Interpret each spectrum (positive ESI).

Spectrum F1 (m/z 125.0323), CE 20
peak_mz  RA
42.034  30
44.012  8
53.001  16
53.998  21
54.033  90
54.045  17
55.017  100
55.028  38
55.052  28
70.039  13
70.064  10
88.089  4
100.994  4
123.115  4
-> The ion is C5H5N2O2+. Eluted at 119 s.
Fragment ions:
55.028: C2H3N2+ (C3H2O2 lost)
55.017: C3H3O+ (C2H2N2O lost)
54.033: C3H4N+ (C2HNO2 lost)
53.998: C2NO+ (C3H5NO lost)
53.001: C3HO+ (C2H4N2O lost)
44.012: CH2NO+ (C4H3NO lost)
42.034: C2H4N+ (C3HNO2 lost)

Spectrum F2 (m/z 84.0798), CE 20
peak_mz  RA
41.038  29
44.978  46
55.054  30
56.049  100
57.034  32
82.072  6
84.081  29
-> The ion is C5H10N+. Eluted at 120 s.
Fragment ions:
84.081: C5H10N+ precursor
56.049: C3H6N+ (C2H4 lost)
55.054: C4H7+ (CH3N lost)
41.038: C3H5+ (C2H5N lost)
Candidates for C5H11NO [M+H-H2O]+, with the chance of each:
Pentanamide, CCCCC(N)=O, p=13%
5-Aminopentanal, NCCCCC=O, p=3%
something else, p=84%

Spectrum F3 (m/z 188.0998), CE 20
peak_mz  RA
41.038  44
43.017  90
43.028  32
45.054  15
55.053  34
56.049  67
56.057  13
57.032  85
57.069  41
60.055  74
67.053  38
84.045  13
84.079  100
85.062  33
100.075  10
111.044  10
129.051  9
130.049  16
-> Ion C7H14N3O3+, likely [M+H]+ of C7H13N3O3; structure open. Eluted at 126 s.
Fragment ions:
130.049: C5H8NO3+ (C2H6N2 lost)
111.044: C6H7O2+ (CH7N3O lost)
100.075: C5H10NO+ (C2H4N2O2 lost)
84.079: C5H10N+
84.045: C4H6NO+
67.053: C5H7+
57.069: C4H9+
57.032: C3H5O+
56.049: C3H6N+
55.053: C4H7+
43.017: C2H3O+
41.038: C3H5+
Candidates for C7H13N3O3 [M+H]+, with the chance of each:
6-(diaminomethylideneamino)-2-oxohexanoic acid, NC(N)=NCCCCC(=O)C(=O)O, p=22%
5-guanidino-3-methyl-2-oxopentanoic acid, CC(CCNC(=N)N)C(=O)C(=O)O, p=14%
something else, p=64%

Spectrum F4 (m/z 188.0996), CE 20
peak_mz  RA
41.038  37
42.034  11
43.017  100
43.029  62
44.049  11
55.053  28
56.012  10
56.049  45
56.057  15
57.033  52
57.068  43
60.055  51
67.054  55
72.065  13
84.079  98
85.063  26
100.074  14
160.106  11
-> Ion C7H14N3O3+, likely [M+H]+ of C7H13N3O3; structure open. Eluted at 127 s.
Fragment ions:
160.106: C6H14N3O2+ (CO lost)
100.074: C5H10NO+ (C2H4N2O2 lost)
84.079: C5H10N+
67.054: C5H7+
57.068: C4H9+
57.033: C3H5O+
56.049: C3H6N+
56.012: C2H2NO+
55.053: C4H7+
44.049: C2H6N+
43.017: C2H3O+
42.034: C2H4N+
41.038: C3H5+
Candidates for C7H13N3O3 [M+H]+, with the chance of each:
6-(diaminomethylideneamino)-2-oxohexanoic acid, NC(N)=NCCCCC(=O)C(=O)O, p=22%
5-guanidino-3-methyl-2-oxopentanoic acid, CC(CCNC(=N)N)C(=O)C(=O)O, p=14%
something else, p=64%

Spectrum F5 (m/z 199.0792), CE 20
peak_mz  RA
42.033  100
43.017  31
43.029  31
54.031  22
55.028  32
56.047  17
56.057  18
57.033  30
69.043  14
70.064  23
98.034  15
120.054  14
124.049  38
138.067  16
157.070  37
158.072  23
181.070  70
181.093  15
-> The ion is C7H11N4O3+. This ion alone may not settle the call. Eluted at 127 s.
Fragment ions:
181.070: C7H9N4O2+ (H2O lost)
157.070: C5H9N4O2+ (C2H2O lost)
138.067: C6H8N3O+ (CH3NO2 lost)
124.049: C5H6N3O+ (C2H5NO2 lost)
120.054: C6H6N3+ (CH5NO3 lost)
98.034: C3H4N3O+
70.064: C4H8N+
69.043: C3H5N2+
57.033: C3H5O+
56.047: C3H6N+
55.028: C2H3N2+
43.017: C2H3O+
42.033: C2H4N+

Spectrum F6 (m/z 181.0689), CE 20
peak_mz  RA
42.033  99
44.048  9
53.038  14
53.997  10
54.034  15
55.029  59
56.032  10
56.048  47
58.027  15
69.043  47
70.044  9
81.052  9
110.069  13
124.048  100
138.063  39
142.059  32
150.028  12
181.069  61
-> Ion C7H9N4O2+, likely [M+H]+ of C7H8N4O2; structure open. Eluted at 128 s.
Fragment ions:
150.028: C6H4N3O2+ (CH5N lost)
142.059: C5H8N3O2+ (C2HN lost)
124.048: C5H6N3O+ (C2H3NO lost)
110.069: C5H8N3+ (C2HNO2 lost)
69.043: C3H5N2+
56.048: C3H6N+
55.029: C2H3N2+
54.034: C3H4N+
53.997: C2NO+
53.038: C4H5+
44.048: C2H6N+
42.033: C2H4N+
Candidates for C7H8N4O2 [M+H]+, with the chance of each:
1,8-dimethyl-3,7-dihydropurine-2,6-dione, Cc1nc2[nH]c(=O)n(C)c(=O)c2[nH]1, p=16%
3,6-dimethyl-7,9-dihydropurine-2,8-dione, Cc1nc(=O)n(C)c2[nH]c(=O)[nH]c12, p=13%
Paraxanthine, Cn1c(O)nc2ncn(C)c2c1=O, p=12%
1,7-dimethyl-9H-purine-6,8-dione, Cn1cnc2[nH]c(=O)n(C)c2c1=O, p=6%
something else, p=53%

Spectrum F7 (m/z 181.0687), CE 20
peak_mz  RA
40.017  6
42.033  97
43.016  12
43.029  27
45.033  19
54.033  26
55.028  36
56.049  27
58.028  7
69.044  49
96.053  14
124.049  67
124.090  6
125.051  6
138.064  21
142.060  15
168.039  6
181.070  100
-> Ion C7H9N4O2+, likely [M+H]+ of C7H8N4O2; structure open. Eluted at 128 s.
Fragment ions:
181.070: C7H9N4O2+ precursor
142.060: C5H8N3O2+ (C2HN lost)
138.064: C6H8N3O+ (HNCO lost)
124.049: C5H6N3O+ (C2H3NO lost)
69.044: C3H5N2+
58.028: C2H4NO+
56.049: C3H6N+
55.028: C2H3N2+
54.033: C3H4N+
45.033: C2H5O+
42.033: C2H4N+
40.017: C2H2N+
Candidates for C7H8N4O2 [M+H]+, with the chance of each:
1,8-dimethyl-3,7-dihydropurine-2,6-dione, Cc1nc2[nH]c(=O)n(C)c(=O)c2[nH]1, p=16%
3,6-dimethyl-7,9-dihydropurine-2,8-dione, Cc1nc(=O)n(C)c2[nH]c(=O)[nH]c12, p=13%
Paraxanthine, Cn1c(O)nc2ncn(C)c2c1=O, p=12%
1,7-dimethyl-9H-purine-6,8-dione, Cn1cnc2[nH]c(=O)n(C)c2c1=O, p=6%
something else, p=53%

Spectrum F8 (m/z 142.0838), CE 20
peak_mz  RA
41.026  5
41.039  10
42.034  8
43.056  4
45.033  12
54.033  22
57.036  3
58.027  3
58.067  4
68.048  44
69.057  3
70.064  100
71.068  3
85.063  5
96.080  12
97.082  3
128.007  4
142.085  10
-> The ion is C7H12NO2+. May be an in-source fragment. Eluted at 129 s.
Fragment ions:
142.085: C7H12NO2+ precursor
96.080: C6H10N+ (CH2O2 lost)
85.063: C5H9O+ (C2H3NO lost)
70.064: C4H8N+ (C3H4O2 lost)
68.048: C4H6N+ (C3H6O2 lost)
54.033: C3H4N+ (C4H8O2 lost)
45.033: C2H5O+ (C5H7NO lost)
42.034: C2H4N+
41.039: C3H5+

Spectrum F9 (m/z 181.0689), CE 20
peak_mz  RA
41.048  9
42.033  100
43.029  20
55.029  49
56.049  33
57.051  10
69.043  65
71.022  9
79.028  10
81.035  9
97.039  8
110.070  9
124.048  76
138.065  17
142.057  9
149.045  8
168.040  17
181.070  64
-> Ion C7H9N4O2+, likely [M+H]+ of C7H8N4O2; structure open. Eluted at 129 s.
Fragment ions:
181.070: C7H9N4O2+ precursor
149.045: C6H5N4O+ (CH4O lost)
138.065: C6H8N3O+ (HNCO lost)
124.048: C5H6N3O+ (C2H3NO lost)
110.070: C5H8N3+ (C2HNO2 lost)
97.039: C4H5N2O+ (C3H4N2O lost)
81.035: C5H5O+
79.028: C4H3N2+
71.022: C2H3N2O+
69.043: C3H5N2+
56.049: C3H6N+
55.029: C2H3N2+
42.033: C2H4N+
Candidates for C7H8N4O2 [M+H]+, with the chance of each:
1,8-dimethyl-3,7-dihydropurine-2,6-dione, Cc1nc2[nH]c(=O)n(C)c(=O)c2[nH]1, p=16%
3,6-dimethyl-7,9-dihydropurine-2,8-dione, Cc1nc(=O)n(C)c2[nH]c(=O)[nH]c12, p=13%
Paraxanthine, Cn1c(O)nc2ncn(C)c2c1=O, p=12%
1,7-dimethyl-9H-purine-6,8-dione, Cn1cnc2[nH]c(=O)n(C)c2c1=O, p=6%
something else, p=53%

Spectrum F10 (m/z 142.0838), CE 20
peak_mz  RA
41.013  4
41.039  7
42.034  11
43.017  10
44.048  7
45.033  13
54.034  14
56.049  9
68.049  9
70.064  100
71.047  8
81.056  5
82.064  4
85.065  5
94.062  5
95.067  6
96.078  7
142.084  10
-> The ion is C7H12NO2+. Eluted at 130 s.
Fragment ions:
142.084: C7H12NO2+ precursor
85.065: C5H9O+ (C2H3NO lost)
82.064: C5H8N+ (C2H4O2 lost)
70.064: C4H8N+ (C3H4O2 lost)
68.049: C4H6N+ (C3H6O2 lost)
56.049: C3H6N+ (C4H6O2 lost)
54.034: C3H4N+ (C4H8O2 lost)
45.033: C2H5O+ (C5H7NO lost)
44.048: C2H6N+ (C5H6O2 lost)
43.017: C2H3O+ (C5H9NO lost)
42.034: C2H4N+
41.039: C3H5+
Candidates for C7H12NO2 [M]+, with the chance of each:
1-ethylidenepyrrolidin-1-ium-2-carboxylic acid, CC=[N+]1CCCC1C(=O)O, p=19%
CC(C(=O)O)[N+]1=CCCC1 (in silico), p=15%
something else, p=66%

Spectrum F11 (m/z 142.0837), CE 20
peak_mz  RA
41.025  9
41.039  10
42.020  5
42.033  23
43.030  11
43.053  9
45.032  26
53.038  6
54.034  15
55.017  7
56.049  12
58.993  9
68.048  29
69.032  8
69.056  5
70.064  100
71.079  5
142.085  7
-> The ion is C7H12NO2+. Eluted at 131 s.
Fragment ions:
142.085: C7H12NO2+ precursor
70.064: C4H8N+ (C3H4O2 lost)
69.032: C4H5O+ (C3H7NO lost)
68.048: C4H6N+ (C3H6O2 lost)
56.049: C3H6N+ (C4H6O2 lost)
55.017: C3H3O+ (C4H9NO lost)
54.034: C3H4N+ (C4H8O2 lost)
53.038: C4H5+ (C3H7NO2 lost)
45.032: C2H5O+ (C5H7NO lost)
43.053: C3H7+ (C4H5NO2 lost)
42.033: C2H4N+
41.039: C3H5+
Candidates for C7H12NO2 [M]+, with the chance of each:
1-ethylidenepyrrolidin-1-ium-2-carboxylic acid, CC=[N+]1CCCC1C(=O)O, p=19%
CC(C(=O)O)[N+]1=CCCC1 (in silico), p=15%
something else, p=66%

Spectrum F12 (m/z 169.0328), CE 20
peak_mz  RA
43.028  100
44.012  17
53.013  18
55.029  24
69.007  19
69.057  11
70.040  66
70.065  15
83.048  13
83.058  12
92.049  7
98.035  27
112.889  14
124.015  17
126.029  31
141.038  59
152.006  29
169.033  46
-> The ion is C5H5N4O3+. Eluted at 131 s.
Fragment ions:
169.033: C5H5N4O3+ precursor
141.038: C4H5N4O2+ (CO lost)
126.029: C4H4N3O2+ (HNCO lost)
124.015: C4H2N3O2+ (CH3NO lost)
98.035: C3H4N3O+ (C2HNO2 lost)
69.007: C2HN2O+
55.029: C2H3N2+
53.013: C2HN2+
44.012: CH2NO+

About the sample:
Organism or sample type: Homo sapiens
Instrument: Bruker TIMS tof MS
Study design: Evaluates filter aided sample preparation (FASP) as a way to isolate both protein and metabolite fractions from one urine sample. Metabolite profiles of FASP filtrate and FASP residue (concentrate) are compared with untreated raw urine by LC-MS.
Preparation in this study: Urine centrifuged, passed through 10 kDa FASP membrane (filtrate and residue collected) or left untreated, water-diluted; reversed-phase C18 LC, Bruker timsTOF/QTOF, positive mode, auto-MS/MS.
Material: urine
Extract: untreated raw urine
This injection: factor: Metabolite peak Area; chromatography: Reversed phase; Bruker Intensity Solo 1.8 C18-2 (2.1 × 100 mm 1.8 μm 90 Å)
Project: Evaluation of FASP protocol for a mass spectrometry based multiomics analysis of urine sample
